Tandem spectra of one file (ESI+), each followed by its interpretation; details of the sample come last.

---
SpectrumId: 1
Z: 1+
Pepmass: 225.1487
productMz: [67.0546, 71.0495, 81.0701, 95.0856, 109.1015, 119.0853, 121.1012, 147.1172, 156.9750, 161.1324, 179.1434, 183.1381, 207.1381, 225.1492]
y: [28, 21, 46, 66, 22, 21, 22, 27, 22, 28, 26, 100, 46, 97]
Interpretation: Ion formula C13H21O3+; adduct and structure open. Eluted at 4.5 min.
Fragment ions: m/z 67.0546 C5H7+; m/z 71.0495 C4H7O+; m/z 81.0701 C6H9+; m/z 95.0856 C7H11+; m/z 109.1015 C8H13+; m/z 119.0853 C9H11+; m/z 121.1012 C9H13+; m/z 147.1172 C11H15+; m/z 161.1324 C12H17+; m/z 179.1434 C12H19O+; m/z 183.1381 C11H19O2+; m/z 207.1381 C13H19O2+; m/z 225.1492 C13H21O3+ precursor

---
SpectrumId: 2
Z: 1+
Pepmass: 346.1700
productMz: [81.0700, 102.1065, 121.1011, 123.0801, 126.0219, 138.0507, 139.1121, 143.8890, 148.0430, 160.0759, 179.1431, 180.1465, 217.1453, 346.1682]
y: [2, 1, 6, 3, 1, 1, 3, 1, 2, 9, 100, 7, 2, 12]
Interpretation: Ion formula C16H28NO5S+; adduct and structure open. Eluted at 4.7 min.
Fragment ions: m/z 121.1011 C9H13+; m/z 160.0759 C10H10NO+; m/z 179.1431 C12H19O+; m/z 346.1682 C16H28NO5S+ precursor

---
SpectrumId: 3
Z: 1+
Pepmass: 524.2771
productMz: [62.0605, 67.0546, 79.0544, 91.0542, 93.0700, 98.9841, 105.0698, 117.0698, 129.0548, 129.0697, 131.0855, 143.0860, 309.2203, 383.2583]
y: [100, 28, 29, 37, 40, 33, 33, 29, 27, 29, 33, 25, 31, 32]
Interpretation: Ion C27H43NO7P+; neutral C27H42NO7P, RDBE 8; structure open. Eluted at 5.2 min.
Fragment ions: m/z 62.0605 C2H8NO+; m/z 67.0546 C5H7+; m/z 79.0544 C6H7+; m/z 91.0542 C7H7+; m/z 93.0700 C7H9+; m/z 98.9841 H4O4P+; m/z 105.0698 C8H9+; m/z 117.0698 C9H9+; m/z 129.0548 C6H9O3+; m/z 129.0697 C10H9+; m/z 131.0855 C10H11+; m/z 143.0860 C11H11+; m/z 309.2203 C22H29O+; m/z 383.2583 C25H35O3+

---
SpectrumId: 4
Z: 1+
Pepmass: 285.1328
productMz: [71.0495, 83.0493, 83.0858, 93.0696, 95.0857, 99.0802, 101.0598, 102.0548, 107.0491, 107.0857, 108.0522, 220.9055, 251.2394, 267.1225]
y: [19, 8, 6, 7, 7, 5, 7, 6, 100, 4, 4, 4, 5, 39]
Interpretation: Ion C14H21O6+, likely [M+H]+ of C14H20O6; structure open. Likely class: Fatty Acyls. Eluted at 5.3 min.
Structure candidates for C14H20O6 [M+H]+, most likely first: O=C(CCc1ccc(O)cc1)OCC(CO)(CO)CO (in silico) 18%; none of these 82%
Fragment ions: m/z 71.0495 C4H7O+; m/z 83.0493 C5H7O+; m/z 83.0858 C6H11+; m/z 93.0696 C7H9+; m/z 95.0857 C7H11+; m/z 99.0802 C6H11O+; m/z 101.0598 C5H9O2+; m/z 107.0491 C7H7O+; m/z 267.1225 C14H19O5+

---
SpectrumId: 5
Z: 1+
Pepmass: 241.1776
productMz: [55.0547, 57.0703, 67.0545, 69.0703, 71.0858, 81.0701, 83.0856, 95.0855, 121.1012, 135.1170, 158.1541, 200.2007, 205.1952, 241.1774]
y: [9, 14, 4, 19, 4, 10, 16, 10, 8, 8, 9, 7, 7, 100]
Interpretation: Ion C12H26NaO3+, likely [M+Na]+ of C12H26O3; structure open. Likely class: Organooxygen compounds. This ion alone may not settle the call. Eluted at 5.8 min.
Fragment ions: m/z 55.0547 C4H7+; m/z 57.0703 C4H9+; m/z 67.0545 C5H7+; m/z 69.0703 C5H9+; m/z 71.0858 C5H11+; m/z 81.0701 C6H9+; m/z 83.0856 C6H11+; m/z 95.0855 C7H11+; m/z 121.1012 C9H13+; m/z 135.1170 C10H15+; m/z 241.1774 C12H26NaO3+ precursor

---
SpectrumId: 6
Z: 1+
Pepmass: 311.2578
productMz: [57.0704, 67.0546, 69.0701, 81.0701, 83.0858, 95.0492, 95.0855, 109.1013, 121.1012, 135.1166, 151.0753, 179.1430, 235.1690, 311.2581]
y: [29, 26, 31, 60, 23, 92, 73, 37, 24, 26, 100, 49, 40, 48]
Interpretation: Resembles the [M+H]+ spectrum of FA 18:1 (m/z 283.2632); the precursor differs by +CO. 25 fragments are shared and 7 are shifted. That gives C19H34O3 ([M+H]+). Treat the relationship as a lead only. Eluted at 5.9 min.
Fragment ions: m/z 57.0704 C4H9+; m/z 67.0546 C5H7+; m/z 69.0701 C5H9+; m/z 81.0701 C6H9+; m/z 83.0858 C6H11+; m/z 95.0492 C6H7O+; m/z 95.0855 C7H11+; m/z 109.1013 C8H13+; m/z 121.1012 C9H13+; m/z 135.1166 C10H15+; m/z 179.1430 C12H19O+; m/z 311.2581 C19H35O3+ precursor

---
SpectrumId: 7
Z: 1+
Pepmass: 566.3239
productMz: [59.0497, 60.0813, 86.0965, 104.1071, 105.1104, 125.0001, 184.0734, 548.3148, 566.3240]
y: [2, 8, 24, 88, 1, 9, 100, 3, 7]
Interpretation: Tentative composition C30H49NO7P+. Eluted at 5.9 min.
Fragment ions: m/z 60.0813 C3H10N+; m/z 86.0965 C5H12N+; m/z 104.1071 C5H14NO+; m/z 125.0001 C2H6O4P+; m/z 184.0734 C5H15NO4P+; m/z 566.3240 C30H49NO7P+ precursor

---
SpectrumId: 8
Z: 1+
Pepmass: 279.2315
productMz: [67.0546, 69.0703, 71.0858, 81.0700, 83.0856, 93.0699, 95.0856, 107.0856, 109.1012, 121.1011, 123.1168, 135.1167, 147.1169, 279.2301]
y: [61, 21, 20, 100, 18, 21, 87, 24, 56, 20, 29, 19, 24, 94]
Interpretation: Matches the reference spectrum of FA 18:2;O: C18H32O3, ion [M+H-H2O]+. Class: fatty acid. Eluted at 6.2 min.
Fragment ions: m/z 67.0546 C5H7+; m/z 69.0703 C5H9+; m/z 71.0858 C5H11+; m/z 81.0700 C6H9+; m/z 83.0856 C6H11+; m/z 93.0699 C7H9+; m/z 95.0856 C7H11+; m/z 107.0856 C8H11+; m/z 109.1012 C8H13+; m/z 121.1011 C9H13+; m/z 123.1168 C9H15+; m/z 135.1167 C10H15+; m/z 147.1169 C11H15+; m/z 279.2301 C18H31O2+ precursor

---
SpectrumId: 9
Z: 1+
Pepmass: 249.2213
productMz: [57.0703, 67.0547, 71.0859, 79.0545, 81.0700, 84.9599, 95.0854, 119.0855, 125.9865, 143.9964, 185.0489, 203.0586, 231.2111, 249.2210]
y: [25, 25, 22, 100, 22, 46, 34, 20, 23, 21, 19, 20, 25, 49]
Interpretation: Ion formula C17H29O+; adduct and structure open. Eluted at 6.4 min.
Fragment ions: m/z 57.0703 C4H9+; m/z 67.0547 C5H7+; m/z 71.0859 C5H11+; m/z 79.0545 C6H7+; m/z 81.0700 C6H9+; m/z 95.0854 C7H11+; m/z 119.0855 C9H11+; m/z 231.2111 C17H27+; m/z 249.2210 C17H29O+ precursor

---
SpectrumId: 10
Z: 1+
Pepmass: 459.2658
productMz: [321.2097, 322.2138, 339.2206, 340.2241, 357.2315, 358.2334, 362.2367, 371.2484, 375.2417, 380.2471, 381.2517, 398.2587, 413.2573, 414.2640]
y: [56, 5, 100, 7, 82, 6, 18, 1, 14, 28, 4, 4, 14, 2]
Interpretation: No confident match or formula. Eluted at 6.4 min.

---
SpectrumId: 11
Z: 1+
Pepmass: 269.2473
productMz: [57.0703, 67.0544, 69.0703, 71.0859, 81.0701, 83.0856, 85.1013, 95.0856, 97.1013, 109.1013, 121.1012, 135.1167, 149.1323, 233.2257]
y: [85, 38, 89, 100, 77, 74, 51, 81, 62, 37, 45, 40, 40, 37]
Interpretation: Level 3: related to FA 14:1, with +C3H6 (+42.0470 Da). 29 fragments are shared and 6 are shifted. That gives C17H32O2 ([M+H]+). Probably C3H6 more (longer chain); the site is not known. The link is tentative. Eluted at 6.5 min.
Fragment ions: m/z 57.0703 C4H9+; m/z 67.0544 C5H7+; m/z 69.0703 C5H9+; m/z 71.0859 C5H11+; m/z 81.0701 C6H9+; m/z 83.0856 C6H11+; m/z 85.1013 C6H13+; m/z 95.0856 C7H11+; m/z 97.1013 C7H13+; m/z 109.1013 C8H13+; m/z 121.1012 C9H13+; m/z 135.1167 C10H15+; m/z 233.2257 C17H29+

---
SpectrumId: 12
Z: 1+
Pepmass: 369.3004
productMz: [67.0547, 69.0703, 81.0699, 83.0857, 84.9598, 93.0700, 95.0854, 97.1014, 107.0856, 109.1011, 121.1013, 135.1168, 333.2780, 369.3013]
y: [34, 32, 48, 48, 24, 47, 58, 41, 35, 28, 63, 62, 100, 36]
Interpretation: Ion formula C22H41O4+; adduct and structure open. Eluted at 6.7 min.
Fragment ions: m/z 67.0547 C5H7+; m/z 69.0703 C5H9+; m/z 81.0699 C6H9+; m/z 83.0857 C6H11+; m/z 93.0700 C7H9+; m/z 95.0854 C7H11+; m/z 97.1014 C7H13+; m/z 107.0856 C8H11+; m/z 109.1011 C8H13+; m/z 121.1013 C9H13+; m/z 135.1168 C10H15+; m/z 333.2780 C22H37O2+; m/z 369.3013 C22H41O4+ precursor

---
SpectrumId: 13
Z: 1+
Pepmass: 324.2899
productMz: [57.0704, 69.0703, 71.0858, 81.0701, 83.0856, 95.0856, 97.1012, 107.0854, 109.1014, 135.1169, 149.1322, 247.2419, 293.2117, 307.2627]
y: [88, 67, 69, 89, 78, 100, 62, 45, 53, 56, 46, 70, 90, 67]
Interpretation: Ion formula C20H38NO2+; adduct and structure open. Eluted at 6.9 min.
Fragment ions: m/z 57.0704 C4H9+; m/z 69.0703 C5H9+; m/z 71.0858 C5H11+; m/z 81.0701 C6H9+; m/z 83.0856 C6H11+; m/z 95.0856 C7H11+; m/z 97.1012 C7H13+; m/z 107.0854 C8H11+; m/z 109.1014 C8H13+; m/z 135.1169 C10H15+; m/z 149.1322 C11H17+; m/z 247.2419 C18H31+; m/z 307.2627 C20H35O2+

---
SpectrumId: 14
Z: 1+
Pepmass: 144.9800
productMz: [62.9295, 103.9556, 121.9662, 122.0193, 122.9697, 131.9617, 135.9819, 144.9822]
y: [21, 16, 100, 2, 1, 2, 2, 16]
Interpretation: No confident match or formula. Eluted at 6.9 min.

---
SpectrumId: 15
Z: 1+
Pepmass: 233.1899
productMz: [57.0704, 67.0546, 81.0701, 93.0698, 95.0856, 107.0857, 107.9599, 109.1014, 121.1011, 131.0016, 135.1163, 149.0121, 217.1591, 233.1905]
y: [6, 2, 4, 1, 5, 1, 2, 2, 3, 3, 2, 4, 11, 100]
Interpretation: Ion formula C16H25O+; adduct and structure open. Eluted at 7.0 min.
Structure candidates for C16H24O [M+H]+, most likely first: 1-(2,6,6-Trimethyl-2-cyclohexen-1-yl)-1,6-heptadien-3-one, C=CCCC(=O)C=CC1C(C)=CCCC1(C)C 7%; 2,6-ditert-butyl-4-ethenylphenol, C=Cc1cc(C(C)(C)C)c(O)c(C(C)(C)C)c1 5%; none of these 88%
Fragment ions: m/z 57.0704 C4H9+; m/z 67.0546 C5H7+; m/z 81.0701 C6H9+; m/z 93.0698 C7H9+; m/z 95.0856 C7H11+; m/z 107.0857 C8H11+; m/z 109.1014 C8H13+; m/z 121.1011 C9H13+; m/z 135.1163 C10H15+; m/z 217.1591 C15H21O+; m/z 233.1905 C16H25O+ precursor

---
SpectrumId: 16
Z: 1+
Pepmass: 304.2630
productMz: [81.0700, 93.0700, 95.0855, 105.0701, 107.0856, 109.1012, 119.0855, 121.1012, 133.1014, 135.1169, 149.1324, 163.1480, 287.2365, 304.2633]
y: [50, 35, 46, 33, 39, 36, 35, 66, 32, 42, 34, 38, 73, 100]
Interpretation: Ion formula C20H34NO+; adduct and structure open. Likely class: Fatty Acyls. Eluted at 7.2 min.
Fragment ions: m/z 81.0700 C6H9+; m/z 93.0700 C7H9+; m/z 95.0855 C7H11+; m/z 105.0701 C8H9+; m/z 107.0856 C8H11+; m/z 109.1012 C8H13+; m/z 119.0855 C9H11+; m/z 121.1012 C9H13+; m/z 133.1014 C10H13+; m/z 135.1169 C10H15+; m/z 149.1324 C11H17+; m/z 163.1480 C12H19+; m/z 287.2365 C20H31O+; m/z 304.2633 C20H34NO+ precursor

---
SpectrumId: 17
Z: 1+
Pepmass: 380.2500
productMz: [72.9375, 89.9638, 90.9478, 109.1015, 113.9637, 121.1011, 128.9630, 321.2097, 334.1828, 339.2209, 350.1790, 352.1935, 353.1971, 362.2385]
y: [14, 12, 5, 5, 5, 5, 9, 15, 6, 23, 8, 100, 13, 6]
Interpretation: No annotation. Eluted at 7.3 min.

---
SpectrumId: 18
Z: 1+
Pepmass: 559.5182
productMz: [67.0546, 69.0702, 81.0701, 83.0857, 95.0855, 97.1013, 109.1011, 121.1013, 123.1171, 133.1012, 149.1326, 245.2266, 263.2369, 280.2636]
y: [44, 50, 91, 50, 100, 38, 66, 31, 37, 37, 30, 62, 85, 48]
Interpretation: Ion formula C36H67N2O2+; adduct and structure open. Eluted at 7.3 min.
Fragment ions: m/z 67.0546 C5H7+; m/z 69.0702 C5H9+; m/z 81.0701 C6H9+; m/z 83.0857 C6H11+; m/z 95.0855 C7H11+; m/z 97.1013 C7H13+; m/z 109.1011 C8H13+; m/z 121.1013 C9H13+; m/z 123.1171 C9H15+; m/z 133.1012 C10H13+; m/z 149.1326 C11H17+; m/z 245.2266 C18H29+; m/z 263.2369 C18H31O+; m/z 280.2636 C18H34NO+

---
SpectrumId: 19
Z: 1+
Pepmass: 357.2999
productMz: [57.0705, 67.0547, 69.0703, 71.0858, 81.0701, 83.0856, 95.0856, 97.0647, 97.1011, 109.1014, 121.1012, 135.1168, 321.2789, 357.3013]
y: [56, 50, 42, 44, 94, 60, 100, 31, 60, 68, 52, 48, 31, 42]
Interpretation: Ion C21H41O4+, likely [M+H]+ of C21H40O4; structure open. Likely class: Fatty Acyls. Eluted at 7.6 min.
Structure candidates for C21H40O4 [M+H]+, most likely first: Japanic acid, O=C(O)CCCCCCCCCCCCCCCCCCCC(=O)O 46%; none of these 54%
Fragment ions: m/z 57.0705 C4H9+; m/z 67.0547 C5H7+; m/z 69.0703 C5H9+; m/z 71.0858 C5H11+; m/z 81.0701 C6H9+; m/z 83.0856 C6H11+; m/z 95.0856 C7H11+; m/z 97.0647 C6H9O+; m/z 97.1011 C7H13+; m/z 109.1014 C8H13+; m/z 121.1012 C9H13+; m/z 135.1168 C10H15+; m/z 321.2789 C21H37O2+; m/z 357.3013 C21H41O4+ precursor

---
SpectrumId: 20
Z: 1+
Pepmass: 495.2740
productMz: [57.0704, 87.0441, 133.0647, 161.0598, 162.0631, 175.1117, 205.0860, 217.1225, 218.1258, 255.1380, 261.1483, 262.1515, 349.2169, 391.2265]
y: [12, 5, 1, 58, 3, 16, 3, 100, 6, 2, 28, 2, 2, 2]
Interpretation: Tentative composition C30H39O6+. Eluted at 8.0 min.
Fragment ions: m/z 57.0704 C4H9+; m/z 87.0441 C4H7O2+; m/z 161.0598 C10H9O2+; m/z 175.1117 C12H15O+; m/z 217.1225 C14H17O2+; m/z 261.1483 C16H21O3+

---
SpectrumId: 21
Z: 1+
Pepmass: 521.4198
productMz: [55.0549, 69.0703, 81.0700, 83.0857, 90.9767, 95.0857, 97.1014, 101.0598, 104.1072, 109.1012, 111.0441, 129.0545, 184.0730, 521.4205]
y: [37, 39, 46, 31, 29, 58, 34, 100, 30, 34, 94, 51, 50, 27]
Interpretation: Level 4: C32H56O5 | [M+H]+. Eluted at 8.3 min.
Fragment ions: m/z 55.0549 C4H7+; m/z 69.0703 C5H9+; m/z 81.0700 C6H9+; m/z 83.0857 C6H11+; m/z 95.0857 C7H11+; m/z 97.1014 C7H13+; m/z 101.0598 C5H9O2+; m/z 109.1012 C8H13+; m/z 111.0441 C6H7O2+; m/z 129.0545 C6H9O3+; m/z 184.0730 C9H12O4+•; m/z 521.4205 C32H57O5+ precursor

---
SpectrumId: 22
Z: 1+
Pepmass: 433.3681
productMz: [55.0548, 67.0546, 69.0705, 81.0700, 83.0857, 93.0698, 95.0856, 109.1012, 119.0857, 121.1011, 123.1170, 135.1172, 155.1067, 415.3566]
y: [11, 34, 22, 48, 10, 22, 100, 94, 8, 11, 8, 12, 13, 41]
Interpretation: Ion formula C28H49O3+; adduct and structure open. Eluted at 8.6 min.
Fragment ions: m/z 55.0548 C4H7+; m/z 67.0546 C5H7+; m/z 69.0705 C5H9+; m/z 81.0700 C6H9+; m/z 83.0857 C6H11+; m/z 93.0698 C7H9+; m/z 95.0856 C7H11+; m/z 109.1012 C8H13+; m/z 119.0857 C9H11+; m/z 121.1011 C9H13+; m/z 123.1170 C9H15+; m/z 135.1172 C10H15+; m/z 155.1067 C9H15O2+; m/z 415.3566 C28H47O2+

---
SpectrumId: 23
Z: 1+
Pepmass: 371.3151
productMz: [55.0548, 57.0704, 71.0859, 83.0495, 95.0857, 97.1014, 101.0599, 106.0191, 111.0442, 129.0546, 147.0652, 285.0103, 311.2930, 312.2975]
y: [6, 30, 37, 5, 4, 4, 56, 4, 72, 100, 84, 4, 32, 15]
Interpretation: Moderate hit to Di(2-ethylhexyl) adipate, CCCCC(CC)COC(=O)CCCCC(=O)OCC(CC)CCCC; C22H42O4 as [M+H]+. The formula is firmer than the structure. Belongs to Lipids and lipid-like molecules > Fatty Acyls. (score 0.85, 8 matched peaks). Eluted at 9.1 min.
Fragment ions: m/z 55.0548 C4H7+; m/z 57.0704 C4H9+; m/z 71.0859 C5H11+; m/z 83.0495 C5H7O+; m/z 101.0599 C5H9O2+; m/z 111.0442 C6H7O2+; m/z 129.0546 C6H9O3+; m/z 147.0652 C6H11O4+

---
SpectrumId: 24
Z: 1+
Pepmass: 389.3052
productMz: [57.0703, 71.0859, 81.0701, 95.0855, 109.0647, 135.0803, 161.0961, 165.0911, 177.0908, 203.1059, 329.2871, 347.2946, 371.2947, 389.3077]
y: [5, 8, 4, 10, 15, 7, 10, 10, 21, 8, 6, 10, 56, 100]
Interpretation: Unassigned. Eluted at 9.1 min.

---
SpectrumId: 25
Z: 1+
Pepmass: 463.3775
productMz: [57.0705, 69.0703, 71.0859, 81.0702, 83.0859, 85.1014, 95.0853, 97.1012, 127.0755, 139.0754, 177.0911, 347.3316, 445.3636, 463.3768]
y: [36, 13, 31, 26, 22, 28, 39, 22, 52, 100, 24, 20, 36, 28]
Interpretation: Ion formula C29H51O4+; adduct and structure open. Eluted at 9.2 min.
Fragment ions: m/z 57.0705 C4H9+; m/z 69.0703 C5H9+; m/z 71.0859 C5H11+; m/z 81.0702 C6H9+; m/z 83.0859 C6H11+; m/z 85.1014 C6H13+; m/z 95.0853 C7H11+; m/z 97.1012 C7H13+; m/z 127.0755 C7H11O2+; m/z 139.0754 C8H11O2+; m/z 177.0911 C11H13O2+; m/z 347.3316 C24H43O+; m/z 463.3768 C29H51O4+ precursor

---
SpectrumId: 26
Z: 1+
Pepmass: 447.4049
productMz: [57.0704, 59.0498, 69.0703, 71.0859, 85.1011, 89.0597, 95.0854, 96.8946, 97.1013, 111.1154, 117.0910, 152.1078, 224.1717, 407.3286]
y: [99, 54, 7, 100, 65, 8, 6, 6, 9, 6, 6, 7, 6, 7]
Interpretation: Ion C26H55O5+, likely [M+H]+ of C26H54O5; structure open. Likely class: Organooxygen compounds. Eluted at 9.3 min.
Structure candidates for C26H54O5 [M+H]+, most likely first: CCCCCCCCCCCCCCOCC(C)OCC(C)OCC(C)OCC(C)O (in silico) 16%; 2-[2-[2-(2-octadecoxyethoxy)ethoxy]ethoxy]ethanol, CCCCCCCCCCCCCCCCCCOCCOCCOCCOCCO 5%; none of these 79%
Fragment ions: m/z 57.0704 C4H9+; m/z 59.0498 C3H7O+; m/z 69.0703 C5H9+; m/z 71.0859 C5H11+; m/z 85.1011 C6H13+; m/z 95.0854 C7H11+; m/z 97.1013 C7H13+; m/z 117.0910 C6H13O2+

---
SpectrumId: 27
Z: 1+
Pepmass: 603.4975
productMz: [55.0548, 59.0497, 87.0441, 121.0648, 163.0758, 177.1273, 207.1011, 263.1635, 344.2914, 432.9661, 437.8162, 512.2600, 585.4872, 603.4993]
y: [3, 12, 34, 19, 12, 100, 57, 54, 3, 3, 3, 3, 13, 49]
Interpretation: C38H67O5+ fits the precursor and fragments; [M+H]+ of C38H66O5. Structure not assigned. Eluted at 9.4 min.
Fragment ions: m/z 59.0497 C3H7O+; m/z 87.0441 C4H7O2+; m/z 121.0648 C8H9O+; m/z 163.0758 C10H11O2+; m/z 177.1273 C12H17O+; m/z 207.1011 C12H15O3+; m/z 263.1635 C16H23O3+; m/z 585.4872 C38H65O4+; m/z 603.4993 C38H67O5+ precursor

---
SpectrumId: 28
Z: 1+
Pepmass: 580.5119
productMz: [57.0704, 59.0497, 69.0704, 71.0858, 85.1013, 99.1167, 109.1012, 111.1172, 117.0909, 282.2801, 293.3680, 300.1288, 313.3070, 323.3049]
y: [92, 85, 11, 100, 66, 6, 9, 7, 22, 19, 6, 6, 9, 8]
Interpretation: Ion C32H70NO7+, likely [M+NH4]+ of C32H66O7; structure open. Likely class: Organooxygen compounds. Eluted at 9.6 min.
Structure candidates for C32H66O7 [M+NH4]+, most likely first: CCCCCCCCCCCCCCOCC(C)OCC(C)OCC(C)OCC(C)OCC(C)OCC(C)O (in silico) 20%; none of these 80%
Fragment ions: m/z 57.0704 C4H9+; m/z 59.0497 C3H7O+; m/z 69.0704 C5H9+; m/z 71.0858 C5H11+; m/z 85.1013 C6H13+; m/z 99.1167 C7H15+; m/z 109.1012 C8H13+; m/z 111.1172 C8H15+; m/z 117.0909 C6H13O2+; m/z 282.2801 C18H36NO+

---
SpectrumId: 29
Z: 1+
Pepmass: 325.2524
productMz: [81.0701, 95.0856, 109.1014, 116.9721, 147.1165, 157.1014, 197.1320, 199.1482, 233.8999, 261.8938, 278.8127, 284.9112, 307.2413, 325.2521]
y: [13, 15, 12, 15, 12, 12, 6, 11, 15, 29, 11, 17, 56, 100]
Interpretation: Ion formula C23H33O+; adduct and structure open. Eluted at 10.2 min.
Fragment ions: m/z 81.0701 C6H9+; m/z 95.0856 C7H11+; m/z 109.1014 C8H13+; m/z 147.1165 C11H15+; m/z 157.1014 C12H13+; m/z 197.1320 C15H17+; m/z 199.1482 C15H19+; m/z 307.2413 C23H31+; m/z 325.2521 C23H33O+ precursor

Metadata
Organism or sample type: Mus musculus
MS platform: Q Exactive
Material: serum
Method: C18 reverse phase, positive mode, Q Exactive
Extract: methanol-water (4:1)
Treatment: control (no sleep deprivation)
Strain: C57BL/6N
Health: healthy
Data set: ONR Primary - plasma
MassIVE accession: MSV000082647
